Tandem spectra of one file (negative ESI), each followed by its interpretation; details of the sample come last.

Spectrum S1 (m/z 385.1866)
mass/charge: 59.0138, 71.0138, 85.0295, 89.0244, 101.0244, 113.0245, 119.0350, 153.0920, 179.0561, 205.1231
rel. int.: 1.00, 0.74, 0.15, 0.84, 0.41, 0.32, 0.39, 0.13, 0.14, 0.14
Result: Ion C19H29O8-, likely [M-H]- of C19H30O8; structure open. Collision energy 27.5.
Peak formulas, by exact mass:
- m/z 59.0138 C2H3O2-
- m/z 71.0138 C3H3O2-
- m/z 85.0295 C4H5O2-
- m/z 89.0244 C3H5O3-
- m/z 101.0244 C4H5O3-
- m/z 113.0245 C5H5O3-
- m/z 119.0350 C4H7O4-
- m/z 153.0920 C9H13O2-
- m/z 179.0561 C6H11O6-
- m/z 205.1231 C13H17O2-

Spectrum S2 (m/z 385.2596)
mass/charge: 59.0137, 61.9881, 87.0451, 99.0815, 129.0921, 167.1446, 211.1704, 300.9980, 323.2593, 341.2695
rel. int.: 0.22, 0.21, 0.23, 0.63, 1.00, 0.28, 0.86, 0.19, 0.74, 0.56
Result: The ion is C21H37O6-. Collision energy 27.5.
Peak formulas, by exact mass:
- m/z 59.0137 C2H3O2-
- m/z 87.0451 C4H7O2-
- m/z 99.0815 C6H11O-
- m/z 129.0921 C7H13O2-
- m/z 167.1446 C11H19O-
- m/z 211.1704 C13H23O2-
- m/z 323.2593 C20H35O3- (CH2O3 lost)
- m/z 341.2695 C20H37O4- (CO2 lost)

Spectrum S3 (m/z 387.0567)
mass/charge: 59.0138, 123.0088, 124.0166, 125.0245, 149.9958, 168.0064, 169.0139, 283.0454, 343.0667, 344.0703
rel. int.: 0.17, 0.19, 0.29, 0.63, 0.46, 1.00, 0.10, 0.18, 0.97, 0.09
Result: Ion C15H15O12-, likely [M-H]- of C15H16O12; structure open. Collision energy 27.5.
Peak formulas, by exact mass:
- m/z 59.0138 C2H3O2-
- m/z 124.0166 C6H4O3-•
- m/z 125.0245 C6H5O3-
- m/z 168.0064 C7H4O5-•
- m/z 169.0139 C7H5O5-
- m/z 283.0454 C12H11O8-
- m/z 343.0667 C14H15O10- (CO2 lost)

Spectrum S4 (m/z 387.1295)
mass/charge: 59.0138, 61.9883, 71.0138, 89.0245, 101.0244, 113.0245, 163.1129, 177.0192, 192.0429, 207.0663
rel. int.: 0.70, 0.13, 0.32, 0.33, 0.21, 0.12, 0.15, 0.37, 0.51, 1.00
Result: The ion is C17H23O10-. Collision energy 27.5.
Peak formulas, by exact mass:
- m/z 59.0138 C2H3O2-
- m/z 71.0138 C3H3O2-
- m/z 89.0245 C3H5O3-
- m/z 101.0244 C4H5O3-
- m/z 113.0245 C5H5O3-
- m/z 163.1129 C11H15O-
- m/z 177.0192 C9H5O4-
- m/z 192.0429 C10H8O4-•
- m/z 207.0663 C11H11O4-

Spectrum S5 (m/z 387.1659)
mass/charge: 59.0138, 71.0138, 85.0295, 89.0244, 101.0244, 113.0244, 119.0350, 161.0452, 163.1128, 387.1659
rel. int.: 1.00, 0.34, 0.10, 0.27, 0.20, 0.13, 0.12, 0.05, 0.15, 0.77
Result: Ion C18H27O9-, likely [M-H]- of C18H28O9; structure open. Class: Fatty Acyls. Collision energy 27.5.
Candidates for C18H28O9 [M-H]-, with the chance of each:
- 12:4+3O fatty acyl hexoside, O=C(O)CC1CCC(=O)C1CC=CCCOC1OC(CO)C(O)C(O)C1O 0.30
- CC=CC(CC1C(=O)CCC1CC(=O)O)OC1OC(CO)C(O)C(O)C1O 0.07
- beta-Glucopyranosyl-11-hydroxyjasmonic acid, CC(C=CCC1C(=O)CCC1CC(=O)O)OC1OC(CO)C(O)C(O)C1O 0.05
- O=C(O)CC1CCC(=O)C1CC=CCCOC1C(CO)OC(O)C(O)C1O 0.04
- CCC=CCC1C(=O)CC(OC2OC(CO)C(O)C(O)C2O)C1CC(=O)O 0.04
- none of these 0.50
Peak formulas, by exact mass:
- m/z 59.0138 C2H3O2-
- m/z 71.0138 C3H3O2-
- m/z 85.0295 C4H5O2-
- m/z 89.0244 C3H5O3-
- m/z 101.0244 C4H5O3-
- m/z 113.0244 C5H5O3-
- m/z 119.0350 C4H7O4-
- m/z 161.0452 C6H9O5-
- m/z 163.1128 C11H15O-
- m/z 387.1659 C18H27O9- (precursor)

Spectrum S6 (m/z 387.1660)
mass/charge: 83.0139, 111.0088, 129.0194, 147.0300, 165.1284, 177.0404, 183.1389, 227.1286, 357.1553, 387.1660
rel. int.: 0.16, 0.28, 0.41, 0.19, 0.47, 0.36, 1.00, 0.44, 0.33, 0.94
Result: Ion C18H27O9-, likely [M-H]- of C18H28O9; structure open. Collision energy 27.5.
Peak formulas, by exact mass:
- m/z 83.0139 C4H3O2-
- m/z 111.0088 C5H3O3-
- m/z 129.0194 C5H5O4-
- m/z 147.0300 C5H7O5-
- m/z 165.1284 C11H17O-
- m/z 177.0404 C6H9O6-
- m/z 183.1389 C11H19O2-
- m/z 227.1286 C12H19O4-
- m/z 357.1553 C17H25O8- (CH2O lost)
- m/z 387.1660 C18H27O9- (precursor)

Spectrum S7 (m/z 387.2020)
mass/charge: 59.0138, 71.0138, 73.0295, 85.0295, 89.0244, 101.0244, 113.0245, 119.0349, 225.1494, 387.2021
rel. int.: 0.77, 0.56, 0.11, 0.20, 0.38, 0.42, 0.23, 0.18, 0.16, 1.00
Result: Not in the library, but it fragments like 2-(6-hydroxy-2,6-dimethylocta-2,7-dienoxy)-6-(hydroxymethyl)oxane-3,4,5-triol (C=CC(C)(O)CCC=C(C)COC1OC(CO)C(O)C(O)C1O) offset by +56.0262 = +C3H4O. (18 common, 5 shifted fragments) That gives C19H32O8 ([M-H]-). Treat the relationship as a lead only. Collision energy 27.5.
Peak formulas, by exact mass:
- m/z 59.0138 C2H3O2-
- m/z 71.0138 C3H3O2-
- m/z 73.0295 C3H5O2-
- m/z 85.0295 C4H5O2-
- m/z 89.0244 C3H5O3-
- m/z 101.0244 C4H5O3-
- m/z 113.0245 C5H5O3-
- m/z 119.0349 C4H7O4-
- m/z 225.1494 C13H21O3-
- m/z 387.2021 C19H31O8- (precursor)

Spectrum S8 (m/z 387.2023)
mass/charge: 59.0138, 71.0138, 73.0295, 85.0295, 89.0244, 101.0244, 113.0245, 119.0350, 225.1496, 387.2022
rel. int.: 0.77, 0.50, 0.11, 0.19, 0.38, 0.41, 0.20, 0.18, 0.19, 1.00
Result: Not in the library, but it fragments like 2-(6-hydroxy-2,6-dimethylocta-2,7-dienoxy)-6-(hydroxymethyl)oxane-3,4,5-triol (C=CC(C)(O)CCC=C(C)COC1OC(CO)C(O)C(O)C1O) offset by +56.0262 = +C3H4O. (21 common, 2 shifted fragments) Likely C19H32O8, observed as [M-H]-. The formula is firmer than the structure. Collision energy 27.5.
Peak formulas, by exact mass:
- m/z 59.0138 C2H3O2-
- m/z 71.0138 C3H3O2-
- m/z 73.0295 C3H5O2-
- m/z 85.0295 C4H5O2-
- m/z 89.0244 C3H5O3-
- m/z 101.0244 C4H5O3-
- m/z 113.0245 C5H5O3-
- m/z 119.0350 C4H7O4-
- m/z 225.1496 C13H21O3-
- m/z 387.2022 C19H31O8- (precursor)

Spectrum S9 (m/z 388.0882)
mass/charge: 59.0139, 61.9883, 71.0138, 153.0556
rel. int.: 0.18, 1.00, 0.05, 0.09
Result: Ion formula probably C15H18NO11-. Collision energy 27.5.
Peak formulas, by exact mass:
- m/z 59.0139 C2H3O2-
- m/z 71.0138 C3H3O2-
- m/z 153.0556 C8H9O3-

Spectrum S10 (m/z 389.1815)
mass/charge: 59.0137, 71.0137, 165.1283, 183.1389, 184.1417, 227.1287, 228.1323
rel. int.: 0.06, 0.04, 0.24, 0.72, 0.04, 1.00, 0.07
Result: Ion C18H29O9-, likely [M-H]- of C18H30O9; structure open. Collision energy 27.5.
Peak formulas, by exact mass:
- m/z 59.0137 C2H3O2-
- m/z 71.0137 C3H3O2-
- m/z 165.1283 C11H17O-
- m/z 183.1389 C11H19O2-
- m/z 227.1287 C12H19O4-

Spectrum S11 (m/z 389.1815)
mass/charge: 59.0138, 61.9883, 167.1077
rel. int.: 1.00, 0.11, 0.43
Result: The ion is C18H29O9-. Collision energy 27.5.
Peak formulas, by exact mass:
- m/z 59.0138 C2H3O2-
- m/z 167.1077 C10H15O2-

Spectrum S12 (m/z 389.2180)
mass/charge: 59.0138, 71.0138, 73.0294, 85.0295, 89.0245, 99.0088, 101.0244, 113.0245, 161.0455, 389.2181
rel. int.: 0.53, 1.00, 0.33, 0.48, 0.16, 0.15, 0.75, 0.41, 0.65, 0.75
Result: Ion C19H33O8-, likely [M-H]- of C19H34O8; structure open. Class: Prenol lipids. Collision energy 27.5.
Peak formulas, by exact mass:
- m/z 59.0138 C2H3O2-
- m/z 71.0138 C3H3O2-
- m/z 73.0294 C3H5O2-
- m/z 85.0295 C4H5O2-
- m/z 89.0245 C3H5O3-
- m/z 99.0088 C4H3O3-
- m/z 101.0244 C4H5O3-
- m/z 113.0245 C5H5O3-
- m/z 161.0455 C6H9O5-
- m/z 389.2181 C19H33O8- (precursor)

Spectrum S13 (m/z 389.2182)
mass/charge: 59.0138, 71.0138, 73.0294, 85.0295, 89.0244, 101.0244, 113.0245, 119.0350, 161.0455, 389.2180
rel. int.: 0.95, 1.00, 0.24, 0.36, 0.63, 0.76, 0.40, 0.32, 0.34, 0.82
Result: Ion C19H33O8-, likely [M-H]- of C19H34O8; structure open. Class: Prenol lipids. Collision energy 27.5.
Peak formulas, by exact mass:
- m/z 59.0138 C2H3O2-
- m/z 71.0138 C3H3O2-
- m/z 73.0294 C3H5O2-
- m/z 85.0295 C4H5O2-
- m/z 89.0244 C3H5O3-
- m/z 101.0244 C4H5O3-
- m/z 113.0245 C5H5O3-
- m/z 119.0350 C4H7O4-
- m/z 161.0455 C6H9O5-
- m/z 389.2180 C19H33O8- (precursor)

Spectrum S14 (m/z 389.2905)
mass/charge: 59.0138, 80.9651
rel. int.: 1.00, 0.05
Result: The ion is C21H41O6-. Collision energy 27.5.
Peak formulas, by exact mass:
- m/z 59.0138 C2H3O2-

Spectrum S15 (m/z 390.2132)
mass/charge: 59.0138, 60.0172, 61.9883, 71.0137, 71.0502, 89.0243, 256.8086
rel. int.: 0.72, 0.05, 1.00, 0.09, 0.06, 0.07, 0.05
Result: The ion is C18H32NO8-. Collision energy 27.5.
Peak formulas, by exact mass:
- m/z 59.0138 C2H3O2-
- m/z 71.0137 C3H3O2-
- m/z 71.0502 C4H7O-
- m/z 89.0243 C3H5O3-

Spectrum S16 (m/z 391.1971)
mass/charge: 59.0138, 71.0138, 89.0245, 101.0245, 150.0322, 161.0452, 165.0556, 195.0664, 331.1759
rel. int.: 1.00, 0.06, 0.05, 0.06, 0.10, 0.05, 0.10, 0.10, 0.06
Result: The ion is C18H31O9-. Collision energy 27.5.
Peak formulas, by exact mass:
- m/z 59.0138 C2H3O2-
- m/z 71.0138 C3H3O2-
- m/z 89.0245 C3H5O3-
- m/z 101.0245 C4H5O3-
- m/z 150.0322 C8H6O3-•
- m/z 161.0452 C6H9O5-
- m/z 165.0556 C9H9O3-
- m/z 195.0664 C10H11O4-
- m/z 331.1759 C16H27O7- (C2H4O2 lost)

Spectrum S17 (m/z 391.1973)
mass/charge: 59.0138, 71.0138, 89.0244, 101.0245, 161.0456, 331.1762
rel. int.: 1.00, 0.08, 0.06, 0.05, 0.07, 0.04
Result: The ion is C18H31O9-. Class: Fatty Acyls. Collision energy 27.5.
Peak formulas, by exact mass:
- m/z 59.0138 C2H3O2-
- m/z 71.0138 C3H3O2-
- m/z 89.0244 C3H5O3-
- m/z 101.0245 C4H5O3-
- m/z 161.0456 C6H9O5-
- m/z 331.1762 C16H27O7- (C2H4O2 lost)

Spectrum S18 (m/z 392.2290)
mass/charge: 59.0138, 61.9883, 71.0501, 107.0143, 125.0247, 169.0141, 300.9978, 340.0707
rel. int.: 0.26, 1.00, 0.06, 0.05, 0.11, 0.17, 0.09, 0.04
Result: Ion formula probably C18H34NO8-. Collision energy 27.5.
Peak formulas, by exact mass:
- m/z 59.0138 C2H3O2-
- m/z 71.0501 C4H7O-
- m/z 125.0247 C6H5O3-
- m/z 169.0141 C7H5O5-

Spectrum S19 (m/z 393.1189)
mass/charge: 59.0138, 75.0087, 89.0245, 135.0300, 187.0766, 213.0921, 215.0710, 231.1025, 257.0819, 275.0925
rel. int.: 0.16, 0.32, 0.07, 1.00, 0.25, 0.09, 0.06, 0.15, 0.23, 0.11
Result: Ion formula probably C19H21O9-. Collision energy 27.5.
Peak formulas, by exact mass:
- m/z 59.0138 C2H3O2-
- m/z 75.0087 C2H3O3-
- m/z 89.0245 C3H5O3-
- m/z 135.0300 C4H7O5-
- m/z 187.0766 C12H11O2-
- m/z 213.0921 C14H13O2-
- m/z 215.0710 C13H11O3-
- m/z 231.1025 C14H15O3-
- m/z 257.0819 C15H13O4-
- m/z 275.0925 C15H15O5-

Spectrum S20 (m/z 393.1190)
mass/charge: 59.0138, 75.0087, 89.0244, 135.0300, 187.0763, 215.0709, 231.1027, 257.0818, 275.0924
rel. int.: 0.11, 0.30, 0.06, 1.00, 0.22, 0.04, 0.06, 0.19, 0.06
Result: Ion C19H21O9-, likely [M-H]- of C19H22O9; structure open. Collision energy 27.5.
Peak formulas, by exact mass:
- m/z 59.0138 C2H3O2-
- m/z 75.0087 C2H3O3-
- m/z 89.0244 C3H5O3-
- m/z 135.0300 C4H7O5-
- m/z 187.0763 C12H11O2-
- m/z 215.0709 C13H11O3-
- m/z 231.1027 C14H15O3-
- m/z 257.0818 C15H13O4-
- m/z 275.0924 C15H15O5-

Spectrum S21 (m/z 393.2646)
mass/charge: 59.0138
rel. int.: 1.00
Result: The ion is C23H37O5-. Collision energy 27.5.
Peak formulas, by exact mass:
- m/z 59.0138 C2H3O2-

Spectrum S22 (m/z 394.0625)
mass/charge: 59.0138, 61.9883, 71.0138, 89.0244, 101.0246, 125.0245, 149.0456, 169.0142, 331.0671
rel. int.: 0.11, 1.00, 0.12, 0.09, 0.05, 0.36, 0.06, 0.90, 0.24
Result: Formula only (level 4): ion C13H16NO13-; adduct uncertain. Collision energy 27.5.
Peak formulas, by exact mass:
- m/z 59.0138 C2H3O2-
- m/z 71.0138 C3H3O2-
- m/z 89.0244 C3H5O3-
- m/z 101.0246 C4H5O3-
- m/z 125.0245 C6H5O3-
- m/z 149.0456 C5H9O5-
- m/z 169.0142 C7H5O5-

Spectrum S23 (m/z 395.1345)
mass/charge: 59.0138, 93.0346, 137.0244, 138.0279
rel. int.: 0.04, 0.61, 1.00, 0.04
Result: Ion C19H23O9-, likely [M-H]- of C19H24O9; structure open. Collision energy 27.5.
Peak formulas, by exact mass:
- m/z 59.0138 C2H3O2-
- m/z 93.0346 C6H5O-
- m/z 137.0244 C7H5O3-

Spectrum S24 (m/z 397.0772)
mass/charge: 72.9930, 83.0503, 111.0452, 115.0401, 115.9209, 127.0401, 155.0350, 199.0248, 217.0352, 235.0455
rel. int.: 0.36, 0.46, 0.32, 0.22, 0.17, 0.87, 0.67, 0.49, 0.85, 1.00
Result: Ion C17H17O11-, likely [M-H]- of C17H18O11; structure open. Collision energy 27.5.
Peak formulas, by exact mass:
- m/z 72.9930 C2HO3-
- m/z 83.0503 C5H7O-
- m/z 111.0452 C6H7O2-
- m/z 115.0401 C5H7O3-
- m/z 127.0401 C6H7O3-
- m/z 155.0350 C7H7O4-
- m/z 199.0248 C8H7O6-
- m/z 217.0352 C8H9O7-
- m/z 235.0455 C8H11O8-

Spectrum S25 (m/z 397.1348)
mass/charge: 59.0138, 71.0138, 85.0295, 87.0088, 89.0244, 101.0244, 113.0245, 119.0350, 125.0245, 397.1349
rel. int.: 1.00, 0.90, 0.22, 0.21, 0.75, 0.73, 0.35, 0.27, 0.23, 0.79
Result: Ion C15H25O12-, likely [M-H]- of C15H26O12; structure open. Collision energy 27.5.
Peak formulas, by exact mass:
- m/z 59.0138 C2H3O2-
- m/z 71.0138 C3H3O2-
- m/z 85.0295 C4H5O2-
- m/z 87.0088 C3H3O3-
- m/z 89.0244 C3H5O3-
- m/z 101.0244 C4H5O3-
- m/z 113.0245 C5H5O3-
- m/z 119.0350 C4H7O4-
- m/z 125.0245 C6H5O3-
- m/z 397.1349 C15H25O12- (precursor)

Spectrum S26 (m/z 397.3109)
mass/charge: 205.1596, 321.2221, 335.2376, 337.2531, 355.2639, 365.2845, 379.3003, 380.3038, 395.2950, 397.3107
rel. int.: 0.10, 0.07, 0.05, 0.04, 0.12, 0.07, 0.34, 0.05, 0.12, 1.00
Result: Ion C27H41O2-, likely [M-H]- of C27H42O2; structure open. Collision energy 27.5.
Peak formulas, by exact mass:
- m/z 205.1596 C14H21O-
- m/z 335.2376 C24H31O- (C3H10O lost)
- m/z 337.2531 C24H33O- (C3H8O lost)
- m/z 355.2639 C24H35O2- (C3H6 lost)
- m/z 365.2845 C26H37O- (CH4O lost)
- m/z 379.3003 C27H39O- (H2O lost)
- m/z 397.3107 C27H41O2- (precursor)

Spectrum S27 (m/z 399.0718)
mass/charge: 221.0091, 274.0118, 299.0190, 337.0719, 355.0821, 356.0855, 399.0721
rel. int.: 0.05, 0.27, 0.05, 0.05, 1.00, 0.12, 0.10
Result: Ion C20H15O9-, likely [M-H]- of C20H16O9; structure open. Collision energy 27.5.
Peak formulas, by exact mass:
- m/z 337.0719 C19H13O6- (CH2O3 lost)
- m/z 355.0821 C19H15O7- (CO2 lost)
- m/z 399.0721 C20H15O9- (precursor)

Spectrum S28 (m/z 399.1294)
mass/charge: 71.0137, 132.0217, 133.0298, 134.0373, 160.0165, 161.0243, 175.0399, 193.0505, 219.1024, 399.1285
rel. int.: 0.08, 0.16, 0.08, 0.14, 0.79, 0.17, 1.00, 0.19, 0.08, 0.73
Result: Ion C18H23O10-, likely [M-H]- of C18H24O10; structure open. Class: Cinnamic acids and derivatives. Collision energy 27.5.
Candidates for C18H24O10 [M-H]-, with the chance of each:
- COc1cc(C=CC(=O)OCCOC2OC(CO)C(O)C(O)C2O)ccc1O (in silico) 0.13
- none of these 0.87
Peak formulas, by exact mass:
- m/z 71.0137 C3H3O2-
- m/z 133.0298 C8H5O2-
- m/z 134.0373 C8H6O2-•
- m/z 161.0243 C9H5O3-
- m/z 175.0399 C10H7O3-
- m/z 193.0505 C10H9O4-
- m/z 219.1024 C13H15O3-
- m/z 399.1285 C18H23O10- (precursor)

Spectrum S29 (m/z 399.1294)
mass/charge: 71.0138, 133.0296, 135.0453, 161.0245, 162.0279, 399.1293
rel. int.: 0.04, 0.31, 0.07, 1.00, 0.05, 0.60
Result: Ion C18H23O10-, likely [M-H]- of C18H24O10; structure open. Collision energy 27.5.
Peak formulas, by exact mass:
- m/z 71.0138 C3H3O2-
- m/z 133.0296 C8H5O2-
- m/z 135.0453 C8H7O2-
- m/z 161.0245 C9H5O3-
- m/z 399.1293 C18H23O10- (precursor)

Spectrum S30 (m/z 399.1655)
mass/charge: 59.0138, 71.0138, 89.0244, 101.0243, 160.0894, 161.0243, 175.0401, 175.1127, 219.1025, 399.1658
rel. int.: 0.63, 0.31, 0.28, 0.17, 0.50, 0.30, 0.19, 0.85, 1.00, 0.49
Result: Ion C19H27O9-, likely [M-H]- of C19H28O9; structure open. Collision energy 27.5.
Candidates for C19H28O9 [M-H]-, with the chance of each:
- Hexose +, CC1=CC(=O)CC(C)(C)C1(O)C=CC(=O)COC1OC(CO)C(O)C(O)C1O 0.10
- none of these 0.90
Peak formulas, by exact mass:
- m/z 59.0138 C2H3O2-
- m/z 71.0138 C3H3O2-
- m/z 89.0244 C3H5O3-
- m/z 101.0243 C4H5O3-
- m/z 160.0894 C11H12O-•
- m/z 161.0243 C9H5O3-
- m/z 175.0401 C10H7O3-
- m/z 175.1127 C12H15O-
- m/z 219.1025 C13H15O3-
- m/z 399.1658 C19H27O9- (precursor)

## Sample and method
Organism listed for the study: Rosa multiflora
Mass spectrometer: Q Exactive
Dataset: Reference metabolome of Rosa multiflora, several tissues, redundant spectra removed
